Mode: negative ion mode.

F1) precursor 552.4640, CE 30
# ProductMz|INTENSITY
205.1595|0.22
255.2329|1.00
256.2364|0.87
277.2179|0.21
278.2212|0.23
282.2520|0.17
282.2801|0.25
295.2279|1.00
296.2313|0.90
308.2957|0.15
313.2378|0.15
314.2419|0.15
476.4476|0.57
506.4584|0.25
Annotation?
Fragments: 295.2279 C18H31O3-, 255.2329 C16H31O2-. Composition C33H62NO5-; not identified further. Likely class: Fatty Acyls. Elutes at 623 s.

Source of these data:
Organism or sample type: Helicoverpa armigera
Acquired on: Thermo Fusion Tribrid Orbitrap
Preparation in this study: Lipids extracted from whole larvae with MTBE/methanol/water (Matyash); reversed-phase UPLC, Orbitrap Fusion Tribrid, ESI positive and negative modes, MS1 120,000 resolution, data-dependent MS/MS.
Medium: artificial diet
Method: negative mode
Material: whole larvae
Time: late response (48 h)
Treatment: artificial diet (control)
Project: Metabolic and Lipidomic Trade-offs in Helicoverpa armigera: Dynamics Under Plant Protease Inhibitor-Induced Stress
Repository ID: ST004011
